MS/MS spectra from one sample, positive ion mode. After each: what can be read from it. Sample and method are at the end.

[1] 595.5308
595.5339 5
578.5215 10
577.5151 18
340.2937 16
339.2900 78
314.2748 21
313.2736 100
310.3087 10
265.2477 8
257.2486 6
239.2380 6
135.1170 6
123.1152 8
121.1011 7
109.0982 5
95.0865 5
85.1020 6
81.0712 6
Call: Tentative composition C37H71O5+. RT = 661 s.
Peak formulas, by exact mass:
85.1020: C6H13+
95.0865: C7H11+
121.1011: C9H13+
135.1170: C10H15+
239.2380: C16H31O+
257.2486: C16H33O2+
313.2736: C19H37O3+
339.2900: C21H39O3+
595.5339: C37H71O5+ precursor

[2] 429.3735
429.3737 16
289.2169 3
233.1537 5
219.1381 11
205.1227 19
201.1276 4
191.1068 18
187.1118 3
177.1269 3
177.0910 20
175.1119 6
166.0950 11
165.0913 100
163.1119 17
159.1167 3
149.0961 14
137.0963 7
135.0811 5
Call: Composition C29H49O2+; not identified further. Likely class: Prenol lipids. RT = 639 s.
Peak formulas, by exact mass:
135.0811: C9H11O+
137.0963: C9H13O+
149.0961: C10H13O+
163.1119: C11H15O+
165.0913: C10H13O2+
175.1119: C12H15O+
177.0910: C11H13O2+
191.1068: C12H15O2+
205.1227: C13H17O2+
219.1381: C14H19O2+
233.1537: C15H21O2+ (C14H28 lost)
429.3737: C29H49O2+ precursor

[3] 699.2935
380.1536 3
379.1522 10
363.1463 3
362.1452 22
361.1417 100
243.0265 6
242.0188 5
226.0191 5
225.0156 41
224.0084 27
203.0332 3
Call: Composition C42H44NaO8+; not identified further. Likely class: Prenol lipids. RT = 481 s.
Peak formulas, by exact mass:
225.0156: C11H6NaO4+
243.0265: C11H8NaO5+
361.1417: C21H22NaO4+
379.1522: C21H24NaO5+

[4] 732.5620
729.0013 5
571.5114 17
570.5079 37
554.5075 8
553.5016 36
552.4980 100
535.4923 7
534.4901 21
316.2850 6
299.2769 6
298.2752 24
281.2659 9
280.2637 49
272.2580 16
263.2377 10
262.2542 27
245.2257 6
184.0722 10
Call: C40H78NO10+; most likely C40H77NO10 as [M+H]+. No structure assigned. Likely class: Sphingolipids. RT = 580 s.
Peak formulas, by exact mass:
262.2542: C18H32N+
263.2377: C18H31O+
272.2580: C16H34NO2+
280.2637: C18H34NO+
298.2752: C18H36NO2+
316.2850: C18H38NO3+
534.4901: C34H64NO3+ (C6H14O7 lost)
552.4980: C34H66NO4+ (C6H12O6 lost)

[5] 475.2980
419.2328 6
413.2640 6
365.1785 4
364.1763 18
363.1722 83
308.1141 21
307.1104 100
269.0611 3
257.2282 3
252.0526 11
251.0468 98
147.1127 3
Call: C28H44O4P+; most likely C28H43O4P as [M+H]+. No structure assigned. Likely class: Organic phosphoric acids and derivatives. RT = 493 s.
Peak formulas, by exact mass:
251.0468: C12H12O4P+
307.1104: C16H20O4P+ (C12H24 lost)
363.1722: C20H28O4P+ (C8H16 lost)
Candidates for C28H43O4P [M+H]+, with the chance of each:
bis(2,4-ditert-butylphenyl) hydrogen phosphate, CC(C)(C)c1ccc(OP(=O)(O)Oc2ccc(C(C)(C)C)cc2C(C)(C)C)c(C(C)(C)C)c1, p=0.30
bis(2,6-ditert-butylphenyl) hydrogen phosphate, CC(C)(C)c1cccc(C(C)(C)C)c1OP(=O)(O)Oc1c(C(C)(C)C)cccc1C(C)(C)C, p=0.07
CC(C)(C)CC(C)(C)c1ccc(OP(=O)(O)Oc2ccc(C(C)(C)CC(C)(C)C)cc2)cc1, p=0.04
bis(3,5-ditert-butylphenyl) hydrogen phosphate, CC(C)(C)c1cc(OP(=O)(O)Oc2cc(C(C)(C)C)cc(C(C)(C)C)c2)cc(C(C)(C)C)c1, p=0.03
something else, p=0.56

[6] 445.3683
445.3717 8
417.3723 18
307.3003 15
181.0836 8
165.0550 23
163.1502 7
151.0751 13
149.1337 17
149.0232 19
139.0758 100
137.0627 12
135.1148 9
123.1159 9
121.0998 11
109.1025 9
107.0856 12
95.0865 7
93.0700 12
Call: Composition C29H49O3+; not identified further. RT = 638 s.
Peak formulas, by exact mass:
93.0700: C7H9+
95.0865: C7H11+
107.0856: C8H11+
139.0758: C8H11O2+
149.0232: C8H5O3+
149.1337: C11H17+
151.0751: C9H11O2+
165.0550: C9H9O3+
307.3003: C21H39O+ (C8H10O2 lost)
417.3723: C28H49O2+ (CO lost)
445.3717: C29H49O3+ precursor
Candidates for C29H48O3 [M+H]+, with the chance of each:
Cc1c(C)c2c(c(C=O)c1O)CCC(C)(CCCC(C)CCCC(C)CCCC(C)C)O2, p=0.08
CC(=CCC1=C(C)C(=O)C2(C)OC2(C)C1=O)CCCC(C)CCCC(C)CCCC(C)C, p=0.04
something else, p=0.88

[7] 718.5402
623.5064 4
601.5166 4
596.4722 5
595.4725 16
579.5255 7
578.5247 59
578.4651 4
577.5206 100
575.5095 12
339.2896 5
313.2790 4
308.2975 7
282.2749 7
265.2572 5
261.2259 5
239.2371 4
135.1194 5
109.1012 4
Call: phosphatidylethanolamine; PE 34:1; C39H76NO8P; [M+H]+. RT = 570 s.
Peak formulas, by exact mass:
339.2896: C21H39O3+
577.5206: C37H69O4+ (C2H8NO4P lost)
595.4725: C32H68O7P+ (C7H9NO lost)

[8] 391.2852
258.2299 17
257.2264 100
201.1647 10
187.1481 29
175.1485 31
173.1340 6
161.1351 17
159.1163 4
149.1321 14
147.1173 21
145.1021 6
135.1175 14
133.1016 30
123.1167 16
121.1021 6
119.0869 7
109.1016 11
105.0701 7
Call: C24H39O4+; most likely C24H38O4 as [M+H]+. No structure assigned. Likely class: Prenol lipids. RT = 494 s.
Peak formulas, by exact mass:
105.0701: C8H9+
109.1016: C8H13+
121.1021: C9H13+
123.1167: C9H15+
133.1016: C10H13+
135.1175: C10H15+
145.1021: C11H13+
147.1173: C11H15+
149.1321: C11H17+
159.1163: C12H15+
175.1485: C13H19+
187.1481: C14H19+
201.1647: C15H21+ (C9H18O4 lost)
257.2264: C19H29+ (C5H10O4 lost)
Candidates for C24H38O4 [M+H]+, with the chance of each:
CC(C)C1=CC2=CCC3C(C)(C(=O)OCCOCCO)CCCC3(C)C2CC1, p=0.22
COCC(O)COC(=O)C1(C)CCCC2(C)C3CCC(C(C)C)=CC3=CCC12, p=0.07
CC12CCC3C(CCC4C(C)(C(=O)OCCCCO)CCCC34C)(CC1=O)C2, p=0.06
something else, p=0.65

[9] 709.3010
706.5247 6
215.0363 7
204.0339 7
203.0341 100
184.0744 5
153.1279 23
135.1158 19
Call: Composition C42H45O10+; not identified further. Likely class: Coumarins and derivatives. RT = 530 s.
Peak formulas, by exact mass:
153.1279: C10H17O+
203.0341: C11H7O4+
Candidates, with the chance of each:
Epoxybergamottin, CC(=CCOc1c2ccoc2cc2oc(=O)ccc12)CCC1OC1(C)C as [2M+H]+, p=0.25
Lansiumarin C, C=C(C)C(O)CCC(C)=CCOc1c2occc2cc2ccc(=O)oc12 as [2M+H]+, p=0.13
C=C(C)C(CCC(C)=CCOc1c2ccoc2cc2oc(=O)ccc12)OC(C)(C)C(O)CCC(C)=CCOc1c2ccoc2cc2oc(=O)ccc12 as [M+H]+, p=0.10
CC(=CCOc1c2c(cc3occc13)OC1(C=C2)OC(CCC(C)=CCOc2c3ccoc3cc3oc(=O)ccc23)C(C)(C)O1)CCC1OC1(C)C as [M+H]+, p=0.06
CC(=CCOc1c2occc2cc2ccc(=O)oc12)CCC1OC1(C)C as [2M+H]+, p=0.06
something else, p=0.40

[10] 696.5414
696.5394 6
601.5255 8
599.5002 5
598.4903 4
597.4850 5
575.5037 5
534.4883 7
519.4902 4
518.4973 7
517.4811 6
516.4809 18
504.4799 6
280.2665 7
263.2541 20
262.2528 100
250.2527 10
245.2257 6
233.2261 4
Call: C40H74NO8+; most likely C40H73NO8 as [M+H]+. No structure assigned. Likely class: Sphingolipids. RT = 596 s.
Peak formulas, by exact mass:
250.2527: C17H32N+
262.2528: C18H32N+
504.4799: C33H62NO2+ (C7H12O6 lost)
534.4883: C34H64NO3+ (C6H10O5 lost)
575.5037: C37H67O4+ (C3H7NO4 lost)
696.5394: C40H74NO8+ precursor

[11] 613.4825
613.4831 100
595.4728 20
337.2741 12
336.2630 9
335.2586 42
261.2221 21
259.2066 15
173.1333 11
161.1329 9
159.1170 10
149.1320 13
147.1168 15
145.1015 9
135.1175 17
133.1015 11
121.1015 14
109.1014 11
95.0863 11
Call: Composition C39H65O5+; not identified further. Likely class: Glycerolipids. RT = 575 s.
Peak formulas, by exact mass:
95.0863: C7H11+
109.1014: C8H13+
121.1015: C9H13+
133.1015: C10H13+
135.1175: C10H15+
145.1015: C11H13+
147.1168: C11H15+
149.1320: C11H17+
159.1170: C12H15+
161.1329: C12H17+
173.1333: C13H17+
259.2066: C18H27O+
261.2221: C18H29O+
335.2586: C21H35O3+
337.2741: C21H37O3+
595.4728: C39H63O4+ (H2O lost)
613.4831: C39H65O5+ precursor

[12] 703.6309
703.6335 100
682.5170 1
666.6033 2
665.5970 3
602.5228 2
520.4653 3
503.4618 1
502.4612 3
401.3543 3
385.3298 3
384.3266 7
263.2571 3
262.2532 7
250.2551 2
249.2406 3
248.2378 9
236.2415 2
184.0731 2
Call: C42H84N2NaO4+; most likely C42H84N2O4 as [M+Na]+. No structure assigned. Likely class: Fatty Acyls. Another ion of the same compound would help confirm this. RT = 579 s.
Peak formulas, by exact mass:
248.2378: C17H30N+
262.2532: C18H32N+
384.3266: C26H42NO+
502.4612: C31H61NNaO2+
703.6335: C42H84N2NaO4+ precursor

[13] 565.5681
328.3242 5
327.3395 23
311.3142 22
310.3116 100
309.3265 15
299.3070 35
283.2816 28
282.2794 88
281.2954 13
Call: C36H73N2O2+; most likely C36H72N2O2 as [M+H]+. No structure assigned. Likely class: Fatty Acyls. RT = 529 s.
Peak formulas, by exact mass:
281.2954: C18H37N2+
282.2794: C18H36NO+
299.3070: C18H39N2O+
309.3265: C20H41N2+
310.3116: C20H40NO+
Candidates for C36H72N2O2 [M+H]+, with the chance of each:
N-[2-(hexadecanoylamino)ethyl]octadecanamide, CCCCCCCCCCCCCCCCCC(=O)NCCNC(=O)CCCCCCCCCCCCCCC, p=0.52
something else, p=0.48

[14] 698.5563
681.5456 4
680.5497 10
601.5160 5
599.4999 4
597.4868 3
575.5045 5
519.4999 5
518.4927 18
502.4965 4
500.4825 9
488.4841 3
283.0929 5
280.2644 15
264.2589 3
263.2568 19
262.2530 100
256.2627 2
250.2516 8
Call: C40H76NO8+; most likely C40H75NO8 as [M+H]+. No structure assigned. Likely class: Sphingolipids. RT = 610 s.
Peak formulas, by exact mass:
262.2530: C18H32N+
280.2644: C18H34NO+
500.4825: C34H62NO+ (C6H14O7 lost)
518.4927: C34H64NO2+ (C6H12O6 lost)
575.5045: C37H67O4+ (C3H9NO4 lost)
680.5497: C40H74NO7+ (H2O lost)

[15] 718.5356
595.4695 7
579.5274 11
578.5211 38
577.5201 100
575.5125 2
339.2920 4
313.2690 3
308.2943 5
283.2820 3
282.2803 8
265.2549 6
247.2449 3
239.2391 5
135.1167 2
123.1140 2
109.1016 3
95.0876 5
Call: Composition C39H77NO8P+; not identified further. Likely class: Glycerophospholipids. RT = 536 s.
Peak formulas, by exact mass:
282.2803: C18H36NO+
308.2943: C20H38NO+
577.5201: C37H69O4+ (C2H8NO4P lost)
595.4695: C32H68O7P+ (C7H9NO lost)

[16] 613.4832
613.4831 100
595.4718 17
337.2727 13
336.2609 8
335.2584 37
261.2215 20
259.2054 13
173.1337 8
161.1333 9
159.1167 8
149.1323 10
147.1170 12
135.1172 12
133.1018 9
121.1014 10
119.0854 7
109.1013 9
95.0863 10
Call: Composition C39H65O5+; not identified further. Likely class: Glycerolipids. RT = 608 s.
Peak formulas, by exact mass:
95.0863: C7H11+
109.1013: C8H13+
119.0854: C9H11+
121.1014: C9H13+
133.1018: C10H13+
135.1172: C10H15+
147.1170: C11H15+
149.1323: C11H17+
159.1167: C12H15+
161.1333: C12H17+
173.1337: C13H17+
259.2054: C18H27O+
261.2215: C18H29O+
335.2584: C21H35O3+
595.4718: C39H63O4+ (H2O lost)
613.4831: C39H65O5+ precursor

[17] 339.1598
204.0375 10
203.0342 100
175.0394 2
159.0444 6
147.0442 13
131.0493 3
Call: Composition C21H23O4+; not identified further. RT = 481 s.
Peak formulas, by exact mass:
147.0442: C9H7O2+ (C12H16O2 lost)
159.0444: C10H7O2+ (C11H16O2 lost)
203.0342: C11H7O4+ (C10H16 lost)

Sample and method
Source given for the study: food metagenome
Acquired on: maXis
Preparation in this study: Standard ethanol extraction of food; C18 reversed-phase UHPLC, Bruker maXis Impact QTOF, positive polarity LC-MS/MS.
Method: C18 UHPLC, positive mode, maXis Impact
Material: Grapefruit_peel
Extract: ethanol
Title: GFOP - Food - plate26 fruit/veg mixed
